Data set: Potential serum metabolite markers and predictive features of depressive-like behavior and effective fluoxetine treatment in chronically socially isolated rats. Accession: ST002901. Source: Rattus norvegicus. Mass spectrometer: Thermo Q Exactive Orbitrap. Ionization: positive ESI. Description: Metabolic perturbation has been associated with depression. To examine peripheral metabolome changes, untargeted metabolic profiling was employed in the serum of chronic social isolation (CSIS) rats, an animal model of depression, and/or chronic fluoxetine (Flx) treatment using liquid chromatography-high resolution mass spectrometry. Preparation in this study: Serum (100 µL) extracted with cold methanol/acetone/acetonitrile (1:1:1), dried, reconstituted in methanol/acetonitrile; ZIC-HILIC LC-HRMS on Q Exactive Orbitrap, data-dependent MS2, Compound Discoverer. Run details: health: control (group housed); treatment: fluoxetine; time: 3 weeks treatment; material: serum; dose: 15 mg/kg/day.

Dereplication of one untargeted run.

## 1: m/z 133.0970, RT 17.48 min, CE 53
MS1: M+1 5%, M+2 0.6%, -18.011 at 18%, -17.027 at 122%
70.0655, int 100 = C4H8N+ (loss of CH5NO2)
116.0710, int 13 = C5H10NO2+ (loss of NH3)
Interpretation: Composition C5H13N2O2+; not identified further. Likely class: Carboxylic acids and derivatives.

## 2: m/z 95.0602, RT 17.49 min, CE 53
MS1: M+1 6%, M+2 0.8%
54.0344, int 100 = C3H4N+ (loss of C2H3N)
55.0422, int 5
95.0607, int 9 = C5H7N2+ (precursor)
Interpretation: Composition C5H7N2+; not identified further.

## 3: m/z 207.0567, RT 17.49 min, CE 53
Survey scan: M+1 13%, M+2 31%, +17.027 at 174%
89.0388, int 11 = C7H5+
95.0494, int 13 = C6H7O+
103.0541, int 14 = C8H7+
115.0545, int 15 = C9H7+ (loss of C3H5ClO)
116.0627, int 16 = C9H8+•
120.0812, int 13
125.0156, int 100 = C7H6Cl+ (loss of C5H6O)
128.0624, int 17 = C10H8+•
129.0704, int 13 = C10H9+ (loss of C2H3ClO)
141.0108, int 10 = C7H6ClO+ (loss of C5H6)
151.1779, int 8
165.0110, int 11 = C9H6ClO+ (loss of C3H6)
179.0627, int 9 = C11H12Cl+ (loss of CO)
207.0580, int 28 = C12H12ClO+ (precursor)
Interpretation: Formula only (level 4): ion C12H12ClO+; adduct uncertain.

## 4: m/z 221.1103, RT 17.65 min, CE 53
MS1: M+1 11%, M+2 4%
62.0064, int 16 = CH4NS+
71.9905, int 26 = C2H2NS+
79.0549, int 6
90.0374, int 34 = C3H8NS+
103.0545, int 12 = C8H7+
105.0704, int 17 = C8H9+
120.0816, int 9 = C8H10N+
147.0921, int 5 = C9H11N2+ (loss of C3H6S)
164.0533, int 12 = C9H10NS+ (loss of C3H7N)
221.1114, int 100 = C12H17N2S+ (precursor)
Interpretation: C12H16N2S, [M+H]+: Xylazine or an isomer (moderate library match). Cc1cccc(C)c1NC1=NCCCS1. (Benzene and substituted derivatives)

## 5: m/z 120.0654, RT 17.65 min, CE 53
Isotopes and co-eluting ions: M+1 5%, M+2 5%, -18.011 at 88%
56.0500, int 90 = C3H6N+ (loss of CH2O2 + H2O)
57.0338, int 19 = C3H5O+ (loss of CH5NO2)
74.0603, int 100 = C3H8NO+ (loss of CH2O2)
103.0548, int 60
Interpretation: C4H10NO3+; most likely C4H9NO3 as [M+H]+. No structure assigned. Likely class: Carboxylic acids and derivatives.
Possible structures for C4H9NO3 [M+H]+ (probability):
  threonine, CC(O)C(N)C(=O)O: 0.39
  Homoserine, NC(CCO)C(=O)O: 0.06
  other: 0.55

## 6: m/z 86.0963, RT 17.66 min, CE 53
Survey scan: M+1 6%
56.0501, int 17 = C3H6N+ (loss of C2H6)
57.0579, int 13
58.0656, int 31 = C3H8N+ (loss of C2H4)
69.0703, int 12 = C5H9+ (loss of NH3)
71.0732, int 23
72.0809, int 8 = C4H10N+ (loss of CH2)
86.0967, int 100 = C5H12N+ (precursor)
Interpretation: Composition C5H12N+; not identified further. May be an in-source fragment.

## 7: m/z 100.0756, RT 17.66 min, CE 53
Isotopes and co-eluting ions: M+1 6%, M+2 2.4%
58.0291, int 57 = C2H4NO+ (loss of C3H6)
58.9791, int 22
59.0326, int 58
60.0449, int 100 = C2H6NO+ (loss of C3H4)
60.0562, int 28
71.0715, int 25
Interpretation: Composition C5H10NO+; not identified further.

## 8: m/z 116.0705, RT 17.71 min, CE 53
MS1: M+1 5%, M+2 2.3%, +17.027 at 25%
55.0548, int 33 = C4H7+ (loss of CH3NO2)
57.0578, int 4
58.0657, int 89 = C3H8N+ (loss of C2H2O2)
59.0735, int 43
72.0811, int 100 = C4H10N+ (loss of CO2)
73.0287, int 5 = C3H5O2+ (loss of C2H5N)
Interpretation: Composition C5H10NO2+; not identified further.

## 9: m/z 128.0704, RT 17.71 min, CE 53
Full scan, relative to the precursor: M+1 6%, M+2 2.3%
55.0548, int 55 = C4H7+ (loss of C2H3NO2)
82.0654, int 100 = C5H8N+ (loss of CH2O2)
128.0711, int 37 = C6H10NO2+ (precursor)
Interpretation: Composition C6H10NO2+; not identified further.
Possible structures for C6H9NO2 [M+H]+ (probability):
  2,3,4,5-tetrahydropyridine-2-carboxylic acid, O=C(O)C1CCCC=N1: 0.13
  4-Methylene-proline, C=C1CNC(C(=O)O)C1: 0.08
  3-azabicyclo[3.1.0]hexane-2-carboxylic acid, O=C(O)C1NCC2CC21: 0.05
  other: 0.74

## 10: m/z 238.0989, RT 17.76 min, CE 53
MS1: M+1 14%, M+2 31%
89.0389, int 9 = C7H5+
99.0001, int 4 = C5H4Cl+
115.0546, int 8 = C9H7+
116.0625, int 7
125.0158, int 100 = C7H6Cl+ chlorobenzyl
128.0625, int 11 = C10H8+•
129.0703, int 7 = C10H9+
163.0313, int 7 = C10H8Cl+ (loss of C3H9NO)
179.0627, int 8
207.0578, int 6
220.0894, int 9
238.1001, int 22 = C13H17ClNO+ (precursor)
Interpretation: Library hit: Ketamine; C13H16ClNO; [M+H]+; C1(NC)(c2ccccc2Cl)CCCCC1=O. Belongs to Benzenoids > Benzene and substituted derivatives.

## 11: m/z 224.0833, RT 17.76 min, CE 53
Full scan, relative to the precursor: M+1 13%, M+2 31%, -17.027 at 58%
56.9427, int 34
72.9375, int 32
89.0388, int 11 = C7H5+
90.9480, int 10
113.9640, int 16
115.0544, int 6 = C9H7+
125.0157, int 100 = C7H6Cl+ (loss of C5H9NO)
128.0626, int 7
131.9745, int 15
153.0703, int 8
159.9697, int 10
179.0625, int 10 = C11H12Cl+ (loss of CH3NO)
207.0584, int 14 = C12H12ClO+ (loss of NH3)
224.0845, int 9 = C12H15ClNO+ (precursor)
Interpretation: Composition C12H15ClNO+; not identified further. Likely class: Benzene and substituted derivatives.

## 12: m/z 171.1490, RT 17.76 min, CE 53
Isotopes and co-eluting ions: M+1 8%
55.0547, int 39 = C4H7+
72.0447, int 100 = C3H6NO+ (loss of C6H13N)
83.0857, int 16 = C6H11+ (loss of C3H8N2O)
84.0810, int 34 = C5H10N+ (loss of C4H9NO)
89.0712, int 39 = C3H9N2O+ (loss of C6H10)
90.9579, int 11
171.1500, int 22 = C9H19N2O+ (precursor)
Interpretation: C9H19N2O+; most likely C9H18N2O as [M+H]+. No structure assigned.
Possible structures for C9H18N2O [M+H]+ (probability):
  3-Cyclohexyl-1,1-dimethylurea, CN(C)C(=O)NC1CCCCC1: 0.29
  N,N,4,4,6-pentamethyl-5,6-dihydro-1,3-oxazin-2-amine, CC1CC(C)(C)N=C(N(C)C)O1: 0.10
  other: 0.61

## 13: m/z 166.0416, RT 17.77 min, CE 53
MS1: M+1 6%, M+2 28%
86.9519, int 5
89.0388, int 40 = C7H5+ (loss of C2H4ClN)
90.0467, int 13 = C7H6+•
95.0497, int 6
97.9046, int 4
99.0000, int 23 = C5H4Cl+ (loss of C4H5N)
103.0545, int 17 = C8H7+ (loss of CH2ClN)
120.0810, int 23
125.0157, int 100 = C7H6Cl+ (loss of C2H3N)
147.1311, int 4
Interpretation: Composition C9H9ClN+; not identified further. Likely class: Benzene and substituted derivatives.

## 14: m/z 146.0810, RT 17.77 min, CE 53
55.0548, int 5 = C4H7+ (loss of C2H5NO3)
58.0656, int 10 = C3H8N+ (loss of C3H4O3)
62.9294, int 6
64.9277, int 6
72.0811, int 100 = C4H10N+ (loss of C2H2O3)
84.0811, int 21 = C5H10N+ (loss of CH2O3)
112.1126, int 19
129.1396, int 4
Interpretation: C6H12NO3+; most likely C6H11NO3 as [M+H]+. No structure assigned. Likely class: Carboxylic acids and derivatives.

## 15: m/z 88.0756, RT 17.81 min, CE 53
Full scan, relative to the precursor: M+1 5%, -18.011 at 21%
58.0656, int 2 = C3H8N+ (loss of CH2O)
70.0655, int 38 = C4H8N+ (loss of H2O)
71.0131, int 32
88.0760, int 100 = C4H10NO+ (precursor)
Interpretation: C4H10NO+; most likely C4H9NO as [M+H]+. No structure assigned.
Possible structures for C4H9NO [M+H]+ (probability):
  2-(1-Aziridinyl)ethanol, OCCN1CC1: 0.17
  pyrrolidin-3-ol, OC1CCNC1: 0.06
  Morpholine, C1COCCN1: 0.06
  3-aminobutan-2-one, CC(=O)C(C)N: 0.04
  other: 0.67

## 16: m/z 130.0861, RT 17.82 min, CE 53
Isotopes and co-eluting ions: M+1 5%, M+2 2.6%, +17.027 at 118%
56.0500, int 18 = C3H6N+ (loss of C3H6O2)
57.0703, int 12 = C4H9+ (loss of C2H3NO2)
70.0656, int 6 = C4H8N+ (loss of C2H4O2)
74.0966, int 10 = C4H12N+ (loss of C2O2)
84.0811, int 100 = C5H10N+ (loss of CH2O2)
130.0868, int 15 = C6H12NO2+ (precursor)
Interpretation: C6H12NO2+; most likely C6H11NO2 as [M+H]+. No structure assigned. Likely class: Carboxylic acids and derivatives.
Possible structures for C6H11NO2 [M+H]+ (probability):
  Pipecolic acid, O=C(O)C1CCCCN1: 0.17
  2-iminohexanoic acid, CCCCC(=N)C(=O)O: 0.04
  other: 0.79

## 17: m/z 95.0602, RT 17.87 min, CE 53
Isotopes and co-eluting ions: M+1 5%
54.0344, int 100 = C3H4N+ (loss of C2H3N)
Interpretation: Composition C5H7N2+; not identified further.

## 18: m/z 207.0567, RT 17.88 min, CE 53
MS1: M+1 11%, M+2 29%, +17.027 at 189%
89.0389, int 15 = C7H5+
95.0494, int 11 = C6H7O+
103.0550, int 9 = C8H7+
115.0547, int 9 = C9H7+ (loss of C3H5ClO)
116.0627, int 7
120.0816, int 10
125.0158, int 100 = C7H6Cl+ (loss of C5H6O)
128.0627, int 14 = C10H8+•
129.0707, int 10 = C10H9+ (loss of C2H3ClO)
141.0113, int 6 = C7H6ClO+ (loss of C5H6)
153.0695, int 6 = C12H9+ (loss of H3ClO)
165.0110, int 13 = C9H6ClO+ (loss of C3H6)
182.8518, int 6
207.0578, int 19 = C12H12ClO+ (precursor)
Interpretation: Precursor ion composition C12H12ClO+; no structure assigned.

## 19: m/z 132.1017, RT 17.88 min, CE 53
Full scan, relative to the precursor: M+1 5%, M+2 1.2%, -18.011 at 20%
70.0655, int 100 = C4H8N+ (loss of C2H6O2)
87.0998, int 11
88.0995, int 6
116.0709, int 21 = C5H10NO2+ (loss of CH4)
Interpretation: C6H14NO2+; most likely C6H13NO2 as [M+H]+. No structure assigned.
Possible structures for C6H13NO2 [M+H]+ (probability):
  Leucine, CC(C)CC(N)C(=O)O: 0.17
  other: 0.83

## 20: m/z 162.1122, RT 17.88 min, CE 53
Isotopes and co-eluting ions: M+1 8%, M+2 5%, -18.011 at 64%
57.0337, int 26 = C3H5O+
58.0657, int 37 = C3H8N+
60.0812, int 79 = C3H10N+
85.8786, int 24
103.0397, int 31 = C4H7O3+ (loss of C3H9N)
111.9151, int 24
162.1130, int 100 = C7H16NO3+ (precursor)
Interpretation: Composition C7H16NO3+; not identified further.

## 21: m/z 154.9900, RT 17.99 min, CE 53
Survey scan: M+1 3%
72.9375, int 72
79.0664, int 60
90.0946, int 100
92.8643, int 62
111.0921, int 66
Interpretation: Not annotated.

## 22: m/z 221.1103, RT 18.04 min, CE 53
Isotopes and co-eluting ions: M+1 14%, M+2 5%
58.0658, int 6 = C3H8N+
62.0064, int 9 = CH4NS+
65.9021, int 6
71.9905, int 33 = C2H2NS+
73.0107, int 9 = C3H5S+
79.0545, int 8
90.0375, int 32 = C3H8NS+
103.0548, int 7 = C8H7+
120.0813, int 9 = C8H10N+
121.0887, int 8 = C8H11N+•
164.0535, int 19 = C9H10NS+ (loss of C3H7N)
221.1112, int 100 = C12H17N2S+ (precursor)
Interpretation: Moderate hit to Xylazine, Cc1cccc(C)c1NC1=NCCCS1; C12H16N2S as [M+H]+. The formula is firmer than the structure. (Benzenoids > Benzene and substituted derivatives)

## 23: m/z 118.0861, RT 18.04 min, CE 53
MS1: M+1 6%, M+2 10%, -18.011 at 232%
56.0501, int 100 = C3H6N+ (loss of C2H6O2)
69.0920, int 19
74.0603, int 64 = C3H8NO+ (loss of C2H4O)
80.0651, int 17
103.0546, int 34
Interpretation: Composition C5H12NO2+; not identified further.

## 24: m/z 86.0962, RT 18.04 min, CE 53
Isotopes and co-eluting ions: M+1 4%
56.0500, int 21 = C3H6N+ (loss of C2H6)
58.0656, int 28 = C3H8N+ (loss of C2H4)
71.0732, int 33
74.0834, int 11
86.0967, int 100 = C5H12N+ (precursor)
Interpretation: Composition C5H12N+; not identified further. Likely class: Organonitrogen compounds. May be an in-source fragment.

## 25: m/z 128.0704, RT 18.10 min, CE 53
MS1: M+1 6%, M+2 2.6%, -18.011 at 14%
54.0342, int 5 = C3H4N+ (loss of C3H6O2)
55.0548, int 70 = C4H7+ (loss of C2H3NO2)
61.0197, int 5
82.0655, int 100 = C5H8N+ (loss of CH2O2)
100.0759, int 9 = C5H10NO+ (loss of CO)
128.0711, int 50 = C6H10NO2+ (precursor)
Interpretation: Composition C6H10NO2+; not identified further.

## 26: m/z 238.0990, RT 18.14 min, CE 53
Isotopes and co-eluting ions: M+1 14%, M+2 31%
89.0389, int 9 = C7H5+
99.0000, int 5 = C5H4Cl+
115.0546, int 7 = C9H7+
116.0624, int 8
125.0158, int 100 = C7H6Cl+ chlorobenzyl
128.0624, int 11 = C10H8+•
129.0703, int 7 = C10H9+
163.0314, int 5 = C10H8Cl+ (loss of C3H9NO)
179.0627, int 8
207.0579, int 5
220.0894, int 8
238.1000, int 20 = C13H17ClNO+ (precursor)
Interpretation: [M+H]+ of Ketamine (C13H16ClNO); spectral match. CNC1(c2ccccc2Cl)CCCCC1=O. Belongs to Benzene and substituted derivatives.

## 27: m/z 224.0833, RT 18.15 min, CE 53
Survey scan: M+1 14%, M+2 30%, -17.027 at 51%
56.9427, int 36
72.9375, int 32
89.0390, int 11 = C7H5+
90.9481, int 11
113.9642, int 13
115.0546, int 10 = C9H7+
116.0626, int 10
125.0158, int 100 = C7H6Cl+ (loss of C5H9NO)
128.0624, int 13 = C10H8+•
131.9749, int 16
153.0704, int 7
159.9699, int 7
179.0625, int 9 = C11H12Cl+ (loss of CH3NO)
207.0576, int 20 = C12H12ClO+ (loss of NH3)
Interpretation: Composition C12H15ClNO+; not identified further. Likely class: Benzene and substituted derivatives.

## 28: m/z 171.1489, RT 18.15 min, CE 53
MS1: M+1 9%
55.0548, int 44 = C4H7+
72.0447, int 100 = C3H6NO+ (loss of C6H13N)
84.0812, int 36 = C5H10N+ (loss of C4H9NO)
89.0711, int 21 = C3H9N2O+ (loss of C6H10)
94.8671, int 11
156.9263, int 13
171.1505, int 27 = C9H19N2O+ (precursor)
Interpretation: C9H19N2O+; most likely C9H18N2O as [M+H]+. No structure assigned.

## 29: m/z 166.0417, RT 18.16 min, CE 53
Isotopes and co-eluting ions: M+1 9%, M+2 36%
89.0390, int 31 = C7H5+ (loss of C2H4ClN)
90.0469, int 11 = C7H6+•
95.0496, int 4
99.0000, int 19 = C5H4Cl+ (loss of C4H5N)
103.0544, int 10 = C8H7+ (loss of CH2ClN)
120.0811, int 22
125.0157, int 100 = C7H6Cl+ (loss of C2H3N)
Interpretation: Composition C9H9ClN+; not identified further. Likely class: Benzene and substituted derivatives.

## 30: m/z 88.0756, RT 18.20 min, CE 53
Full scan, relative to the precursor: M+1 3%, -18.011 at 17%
58.0656, int 2 = C3H8N+ (loss of CH2O)
69.0655, int 1
70.0654, int 33 = C4H8N+ (loss of H2O)
71.0131, int 23
88.0760, int 100 = C4H10NO+ (precursor)
Interpretation: C4H10NO+; most likely C4H9NO as [M+H]+. No structure assigned.
Possible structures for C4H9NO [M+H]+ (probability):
  2-(1-Aziridinyl)ethanol, OCCN1CC1: 0.17
  pyrrolidin-3-ol, OC1CCNC1: 0.06
  Morpholine, C1COCCN1: 0.06
  3-aminobutan-2-one, CC(=O)C(C)N: 0.04
  other: 0.67
